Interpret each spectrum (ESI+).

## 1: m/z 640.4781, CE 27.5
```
55.0545,"3240" C4H7+
67.0543,"7510" C5H7+
69.0699,"2949" C5H9+
79.0541,"4690" C6H7+
81.0334,"3669" C5H5O+
81.0698,"4819" C6H9+
91.0540,"2661" C7H7+
93.0697,"5591" C7H9+
95.0489,"3430" C6H7O+
95.0854,"4351" C7H11+
109.1010,"3010" C8H13+
139.1116,"2849" C9H15O+
277.2156,"10000" C18H29O2+
295.2263,"4680" C18H31O3+
```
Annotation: C36H66NO8+; most likely C36H62O8 as [M+NH4]+. No structure assigned. (p = 0.91).

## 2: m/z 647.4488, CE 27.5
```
50.0546,"50"
89.0596,"60"
155.8040,"50"
184.1502,"50"
317.2087,"420" C18H30NaO3+
335.2193,"700" C18H32NaO4+
353.2295,"440" C18H34NaO5+
394.0742,"60"
428.9929,"50"
629.4373,"70" C36H62NaO7+ (loss of H2O)
647.4480,"10000" precursor
```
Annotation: Composition C36H64NaO8+; not identified further. (p = 0.95).

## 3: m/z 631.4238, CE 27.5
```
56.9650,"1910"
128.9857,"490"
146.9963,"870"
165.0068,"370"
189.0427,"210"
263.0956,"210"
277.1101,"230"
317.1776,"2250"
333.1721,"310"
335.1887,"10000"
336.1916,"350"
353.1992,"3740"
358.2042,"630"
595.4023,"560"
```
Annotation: No confident match or formula.

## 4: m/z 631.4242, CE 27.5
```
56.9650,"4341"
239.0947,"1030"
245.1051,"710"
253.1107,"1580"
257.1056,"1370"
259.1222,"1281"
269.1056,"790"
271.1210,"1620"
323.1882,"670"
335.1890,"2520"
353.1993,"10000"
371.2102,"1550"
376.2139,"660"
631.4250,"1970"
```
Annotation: No confident match or formula.

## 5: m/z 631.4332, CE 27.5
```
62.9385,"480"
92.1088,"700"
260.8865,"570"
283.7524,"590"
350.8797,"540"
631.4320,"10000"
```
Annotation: No confident match or formula.

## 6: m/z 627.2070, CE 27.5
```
103.0541,"4900" C8H7+
131.0489,"4751" C9H7O+
133.0282,"1860" C8H5O2+
137.0596,"2450" C8H9O2+
148.0518,"3391" C9H8O2+•
151.0389,"5518" C8H7O3+
163.0750,"4529" C10H11O2+
165.0545,"2781" C9H9O3+
179.0336,"2040" C9H7O4+
180.0778,"1639" C10H12O3+•
181.0492,"8008" C9H9O4+
191.0700,"10000" C11H11O3+
208.0726,"2859" C11H12O4+•
225.0754,"2510" C11H13O5+
```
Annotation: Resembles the [M+H]+ spectrum of HDPP-syringaresinol (COc1cc(C(=O)C(CO)Oc2c(OC)cc(C3OCC4C(c5cc(OC)c(O)c(OC)c5)OCC34)cc2OC)cc(OC)c1O, m/z 643.2385); the precursor differs by -CH4. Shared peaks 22, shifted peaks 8. Likely C32H34O13, observed as [M+H]+. Treat the relationship as a lead only.

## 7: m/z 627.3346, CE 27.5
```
67.0538,"60"
92.1026,"100"
203.0526,"540" C6H12NaO6+
235.8616,"60"
315.7369,"50"
324.9404,"50"
333.1746,"100"
447.2708,"1639" C24H40NaO6+
465.2806,"1639" C24H42NaO7+
475.2271,"60"
551.2165,"60"
627.3336,"10000" precursor
```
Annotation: C30H52NaO12+; most likely C30H52O12 as [M+Na]+. No structure assigned. (p = 0.96).
Ranked candidates for C30H52O12 [M+Na]+: 17% CCCCCC=CCC=CCCCCCCCC(=O)OCC1(OC2OC(CO)C(O)C(O)C2O)OC(CO)C(O)C1O; 5% CCCCCC=CCC=CCCCCCCCC(=O)OCC1OC(CO)(OC2OC(CO)C(O)C(O)C2O)C(O)C1O; 4% CCCCCC=CCC=CCCCCCCCC(=O)C1(O)C(O)C(CO)OC(OC2(CO)OC(CO)C(O)C2O)C1O; 4% CCCCCC=CCC=CCCCCCCCC(=O)OCC1OC(OC2(CO)OC(CO)C(O)C2O)C(O)C(O)C1O; 3% CCCCCC=CCC=CCCCCCCCC(=O)OC1C(O)C(CO)OC1(CO)OC1OC(CO)C(O)C(O)C1O; 67% none of these

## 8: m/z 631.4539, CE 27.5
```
67.0543,"140" C5H7+
81.0699,"160" C6H9+
89.0598,"220"
195.0992,"540" C9H16NaO3+
303.3304,"120"
319.2239,"1801" C18H32NaO3+
335.2184,"2749" C18H32NaO4+
352.4167,"130"
353.2286,"1350" C18H34NaO5+
447.0176,"130"
511.5646,"120"
556.6840,"120"
613.4405,"530"
631.4525,"10000" precursor
```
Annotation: C36H64NaO7+; most likely C36H64O7 as [M+Na]+. No structure assigned. (p = 0.93).

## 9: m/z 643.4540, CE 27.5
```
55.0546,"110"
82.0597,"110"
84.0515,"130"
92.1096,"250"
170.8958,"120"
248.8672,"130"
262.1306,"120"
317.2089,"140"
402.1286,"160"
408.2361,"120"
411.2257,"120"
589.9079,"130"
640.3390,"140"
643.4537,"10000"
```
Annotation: No annotation.

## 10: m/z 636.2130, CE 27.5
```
69.0335,"400" C4H5O+
81.0333,"610" C5H5O+
85.0282,"590" C4H5O2+
97.0281,"410" C5H5O2+
109.0283,"1020" C6H5O2+
127.0385,"550" C6H7O3+
162.0546,"10000" C9H8NO2+
190.0495,"1120" C10H8NO3+
204.0649,"300"
208.0604,"780" C10H10NO4+
316.0808,"480" C16H14NO6+
334.0911,"420" C16H16NO7+
352.1013,"210"
478.1317,"270"
```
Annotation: Tentative composition C26H38NO17+. (p = 0.61).

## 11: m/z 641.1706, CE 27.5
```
67.0179,"1390" C4H3O+
85.0283,"1170" C4H5O2+
95.0126,"520" C5H3O2+
97.0283,"590" C5H5O2+
117.0334,"500" C8H5O+
141.0181,"720" C6H5O4+
145.0284,"1720" C9H5O2+
151.0754,"590" C9H11O2+
153.0181,"8750" C7H5O4+
171.0286,"10000" C7H7O5+
177.0544,"2209" C10H9O3+
179.0337,"830" C9H7O4+
195.0287,"620" C9H7O5+
303.0859,"6260" C16H15O6+
```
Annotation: Composition C28H33O17+; not identified further. Class: Flavonoids. (p = 0.99).

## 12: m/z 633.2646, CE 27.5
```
72.0807,"630" C4H10N+
89.0384,"800" C7H5+
91.0540,"1340" C7H7+
117.0332,"3240" C8H5O+
119.0489,"2460" C8H7O+
145.0282,"9692" C9H5O2+
147.0439,"2190" C9H7O2+
149.0595,"1250" C9H9O2+
175.0387,"3669" C10H7O3+
177.0543,"10000" C10H9O3+
207.0649,"5322" C11H11O4+
248.1280,"520" C14H18NO3+
265.1539,"2490" C14H21N2O3+
633.2637,"1580" precursor
```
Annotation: Composition C31H41N2O12+; not identified further. (p = 0.99).

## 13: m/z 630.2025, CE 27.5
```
70.0650,"990"
72.0808,"1040"
97.0282,"10000" C5H5O2+
145.0279,"1080" C9H5O2+
146.0596,"1030"
147.0439,"2681" C9H7O2+
151.0386,"920" C8H7O3+
162.0543,"1541" C9H8NO2+
177.0538,"1730" C10H9O3+
181.0489,"3091" C9H9O4+
211.0597,"3521" C10H11O5+
277.0695,"1080" C14H13O6+
323.0904,"890" C19H15O5+
439.1832,"860"
```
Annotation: Composition C27H36NO16+; not identified further. Class: Tannins. (p = 1.00).

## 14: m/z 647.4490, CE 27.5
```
82.0798,"60"
118.8773,"50"
335.2187,"240" C18H32NaO4+
353.2285,"220" C18H34NaO5+
607.8860,"70"
629.4403,"70"
647.4483,"10000" precursor
```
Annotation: Composition C36H64NaO8+; not identified further. (p = 0.93).

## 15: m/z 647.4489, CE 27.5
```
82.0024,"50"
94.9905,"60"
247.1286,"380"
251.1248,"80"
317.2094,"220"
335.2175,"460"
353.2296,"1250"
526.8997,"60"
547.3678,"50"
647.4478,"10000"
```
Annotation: No annotation.

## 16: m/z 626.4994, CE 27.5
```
55.0545,"3560" C4H7+
67.0543,"10000" C5H7+
69.0699,"2600" C5H9+
79.0542,"2590" C6H7+
81.0698,"7578" C6H9+
83.0854,"2030" C6H11+
93.0698,"2900" C7H9+
95.0854,"4951" C7H11+
97.1010,"2150" C7H13+
107.0854,"2500" C8H11+
109.1011,"6851" C8H13+
173.1173,"3340" C9H17O3+
279.2313,"4800" C18H31O2+
297.2417,"1360" C18H33O3+
```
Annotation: C36H68NO7+; most likely C36H64O7 as [M+NH4]+. No structure assigned. Class: Fatty Acyls. (p = 0.92).

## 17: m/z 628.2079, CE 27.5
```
69.0334,"4509" C4H5O+
81.0333,"4551" C5H5O+
85.0282,"10000" C4H5O2+
87.0075,"4241" C3H3O3+
97.0282,"3811" C5H5O2+
99.0438,"1810" C5H7O2+
105.0181,"3010" C3H5O4+
109.0283,"3821" C6H5O2+
127.0387,"4619" C6H7O3+
141.0544,"2590" C7H9O3+
145.0492,"1500" C6H9O4+
169.0492,"7988" C8H9O4+
183.0648,"2300" C9H11O4+
201.0753,"4961" C9H13O5+
```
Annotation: Tentative composition C24H38NO18+. (p = 0.89).

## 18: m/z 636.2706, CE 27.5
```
57.0337,"210"
61.0286,"650" C2H5O2+
69.0335,"640" C4H5O+
73.0283,"350"
85.0283,"2849" C4H5O2+
86.0963,"10000" C5H12N+
91.0388,"930" C3H7O3+
97.0283,"1000" C5H5O2+
109.0283,"300"
127.0388,"1510" C6H7O3+
132.1017,"3579" C6H14NO2+
145.0494,"1150" C6H9O4+
163.0599,"1310" C6H11O5+
325.1120,"400" C12H21O10+
```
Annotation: Precursor ion composition C24H46NO18+; no structure assigned.

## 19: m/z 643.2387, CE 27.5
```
103.0540,"2529" C8H7+
105.0698,"1100" C8H9+
107.0490,"1020" C7H7O+
131.0490,"2209" C9H7O+
133.0646,"1080" C9H9O+
137.0595,"960" C8H9O2+
148.0517,"1429" C9H8O2+•
161.0594,"920" C10H9O2+
163.0751,"2590" C10H11O2+
167.0700,"5688" C9H11O3+
171.0648,"900"
181.0492,"10000" C9H9O4+
191.0700,"6968" C11H11O3+
263.0917,"1100"
```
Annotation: Level 3: C33H38O13 | [M+H]+ | HDPP-syringaresinol or isomer | COc1cc(C(=O)C(CO)Oc2c(OC)cc(C3OCC4C(c5cc(OC)c(O)c(OC)c5)OCC34)cc2OC)cc(OC)c1O.

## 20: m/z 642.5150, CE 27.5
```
55.0544,"649" C4H7+
57.0701,"6333" C4H9+
67.0544,"605"
69.0697,"573" C5H9+
71.0855,"4639" C5H11+
73.0647,"714" C4H9O+
81.0698,"811"
85.1009,"2086" C6H13+
89.0596,"10000" C4H9O2+
95.0853,"638"
133.0860,"3179" C6H13O3+
177.1120,"1318" C8H17O4+
625.4812,"1924"
642.5081,"1287" precursor
```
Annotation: Level 3: related to the [M+NH4]+ ion of Polidocanol, CCCCCCCCCCCCOCCOCCOCCOCCOCCOCCOCCOCCOCCO, with +C3H6 (+42.0470 Da). (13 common, 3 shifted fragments) Formula C33H68O10, [M+NH4]+. Reads as C3H6 more (longer chain). Treat the relationship as a lead only.

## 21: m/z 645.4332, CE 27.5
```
67.0540,"160" C5H7+
83.0859,"130" C6H11+
89.0598,"170"
91.0431,"120"
102.0134,"110"
124.9977,"120"
278.7739,"110"
317.2088,"490" C18H30NaO3+
335.2207,"160" C20H31O4+
351.2161,"410" C20H31O5+
356.1567,"120"
529.8745,"150"
627.4163,"140"
645.4326,"10000" precursor
```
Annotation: Composition C36H62NaO8+; not identified further. (p = 0.92).

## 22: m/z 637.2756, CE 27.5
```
89.0384,"1170" C7H5+
91.0541,"500" C7H7+
117.0333,"4241" C8H5O+
119.0490,"690" C8H7O+
134.0357,"310"
135.0438,"370"
137.0596,"350"
145.0283,"10000" C9H5O2+
147.0441,"1270" C9H7O2+
149.0597,"1500" C9H9O2+
175.0389,"310"
177.0544,"8291" C10H9O3+
178.0574,"290"
461.2278,"300"
```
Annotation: Composition C34H41N2O10+; not identified further. (p = 0.92).

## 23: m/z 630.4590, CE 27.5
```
55.0544,"220"
72.0807,"1281" C4H10N+
83.0602,"700" C4H7N2+
93.0445,"580" C5H5N2+
110.0712,"10000" C5H8N3+
138.0660,"110"
156.0769,"390"
178.1338,"260"
223.1552,"340"
251.1496,"380"
269.1606,"1560" C12H21N4O3+
499.3630,"440" C29H47N4O3+
630.4576,"1660" precursor
```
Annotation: C35H60N5O5+; most likely C35H59N5O5 as [M+H]+. No structure assigned. (p = 0.95).

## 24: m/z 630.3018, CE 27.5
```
72.0807,"2620" C4H10N+
97.0282,"9141" C5H5O2+
117.0333,"2629" C8H5O+
119.0489,"2020" C8H7O+
145.0282,"8359" C9H5O2+
147.0438,"10000" C9H7O2+
149.0595,"920" C9H9O2+
151.0388,"2250" C8H7O3+
177.0543,"9819" C10H9O3+
204.1016,"4600" C12H14NO2+
234.1120,"2000" C13H16NO3+
265.0697,"1290" C13H13O6+
454.2535,"1170" C22H36N3O7+
630.3009,"5850" precursor
```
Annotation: C32H44N3O10+; most likely C32H43N3O10 as [M+H]+. No structure assigned. (p = 0.92).

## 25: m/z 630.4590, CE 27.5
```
55.0544,"220"
72.0807,"1281" C4H10N+
83.0602,"700" C4H7N2+
93.0445,"580" C5H5N2+
110.0712,"10000" C5H8N3+
138.0660,"110"
156.0769,"390"
178.1338,"260"
223.1552,"340"
251.1496,"380"
269.1606,"1560" C12H21N4O3+
499.3630,"440" C29H47N4O3+
630.4576,"1660" precursor
```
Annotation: C35H60N5O5+; most likely C35H59N5O5 as [M+H]+. No structure assigned. (p = 0.95).

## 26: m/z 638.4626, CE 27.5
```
55.0544,"3860" C4H7+
67.0543,"10000" C5H7+
69.0699,"5068" C5H9+
79.0542,"6260" C6H7+
81.0334,"5679" C5H5O+
81.0697,"8838" C6H9+
91.0542,"4170" C7H7+
93.0697,"9902" C7H9+
95.0489,"4939" C6H7O+
95.0852,"7729" C7H11+
109.1011,"2991" C8H13+
121.1009,"3430" C9H13+
277.2154,"9609" C18H29O2+
295.2256,"4341" C18H31O3+
```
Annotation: C36H64NO8+; most likely C36H60O8 as [M+NH4]+. No structure assigned. (p = 0.94).

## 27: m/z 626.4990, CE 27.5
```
55.0545,"1010" C4H7+
67.0543,"10000" C5H7+
69.0699,"1140" C5H9+
79.0540,"1230" C6H7+
81.0698,"9048" C6H9+
91.0541,"710" C7H7+
93.0698,"1720" C7H9+
95.0853,"6680" C7H11+
107.0853,"1331" C8H11+
109.1011,"1910" C8H13+
121.1010,"790" C9H13+
123.1166,"890" C9H15+
137.1322,"680" C10H17+
279.2313,"3931" C18H31O2+
```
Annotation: C36H68NO7+; most likely C36H64O7 as [M+NH4]+. No structure assigned. (p = 0.91).

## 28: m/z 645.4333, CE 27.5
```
89.0591,"60"
95.0857,"50" C7H11+
116.0708,"70"
119.0856,"60" C9H11+
317.2083,"410" C18H30NaO3+
351.2139,"510" C18H32NaO5+
353.2298,"140" C18H34NaO5+
531.3275,"50" C29H48NaO7+
557.3425,"60" C31H50NaO7+ (loss of C5H12O)
627.4232,"130" C36H60NaO7+ (loss of H2O)
645.4324,"10000" precursor
```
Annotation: C36H62NaO8+; most likely C36H62O8 as [M+Na]+. No structure assigned. Class: Fatty Acyls. (p = 0.97).
Ranked candidates for C36H62O8 [M+Na]+: 11% CCCCCC(=CCC=CCCCCCCCC(=O)OC(CCCCCCC=CCC=C(CCCCC)OO)C(=O)O)OO; 7% CCCCCC(C=CC=CCCCCCCCC(=O)OOC(=O)CCCCCCCC=CC=CC(CCCCC)OO)OO (in silico); 4% Squamosinin A, CCCCCC(O)C1CCC(C2CCC(C3CCC(C(O)CCCCCCCCCCC(O)CC4=CC(C)OC4=O)O3)O2)O1; 4% CCCCCC1OC1CC1OC1CCCCCCCC(=O)OOC(=O)CCCCCCCC1OC1CC1OC1CCCCC (in silico); 74% none of these

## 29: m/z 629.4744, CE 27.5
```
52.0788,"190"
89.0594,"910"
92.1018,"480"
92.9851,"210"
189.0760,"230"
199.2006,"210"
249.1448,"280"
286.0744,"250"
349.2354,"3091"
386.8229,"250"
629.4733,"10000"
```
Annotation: Not annotated.

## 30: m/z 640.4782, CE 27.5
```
55.0545,"3669" C4H7+
67.0543,"8311" C5H7+
69.0698,"2971" C5H9+
79.0541,"4619" C6H7+
81.0333,"3989" C5H5O+
81.0697,"5420" C6H9+
91.0540,"2771" C7H7+
93.0697,"6572" C7H9+
95.0489,"3711" C6H7O+
95.0853,"4600" C7H11+
109.1010,"3110" C8H13+
139.1116,"2900" C9H15O+
277.2156,"10000" C18H29O2+
295.2260,"5889" C18H31O3+
```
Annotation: C36H66NO8+; most likely C36H62O8 as [M+NH4]+. No structure assigned. (p = 0.90).

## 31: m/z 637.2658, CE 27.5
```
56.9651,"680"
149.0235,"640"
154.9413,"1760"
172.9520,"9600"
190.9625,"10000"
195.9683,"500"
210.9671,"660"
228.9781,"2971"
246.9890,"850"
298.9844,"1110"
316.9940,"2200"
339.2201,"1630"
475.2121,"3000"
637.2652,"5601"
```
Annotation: Unknown.

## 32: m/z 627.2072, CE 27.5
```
103.0542,"1990" C8H7+
131.0491,"4260" C9H7O+
133.0648,"1880" C9H9O+
137.0596,"2939" C8H9O2+
151.0392,"3101" C8H7O3+
153.0544,"1730" C8H9O3+
163.0754,"2070" C10H11O2+
165.0543,"3411" C9H9O3+
176.0464,"2159" C10H8O3+•
179.0338,"6929" C9H7O4+
181.0494,"10000" C9H9O4+
191.0701,"5742" C11H11O3+
208.0732,"2791" C11H12O4+•
225.0755,"2639" C11H13O5+
```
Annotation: Composition C32H35O13+; not identified further. (p = 0.97).

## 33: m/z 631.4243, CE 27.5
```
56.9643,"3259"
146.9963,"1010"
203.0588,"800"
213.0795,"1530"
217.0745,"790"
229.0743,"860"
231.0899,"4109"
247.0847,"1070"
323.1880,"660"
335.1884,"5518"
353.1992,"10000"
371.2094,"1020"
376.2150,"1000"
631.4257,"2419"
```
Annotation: Unassigned.

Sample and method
Species named by the depositors: Zea mays
Mass spectrometer: Q Exactive
Title: Reference metabolome of Zea mays, several tissues, redundant spectra removed
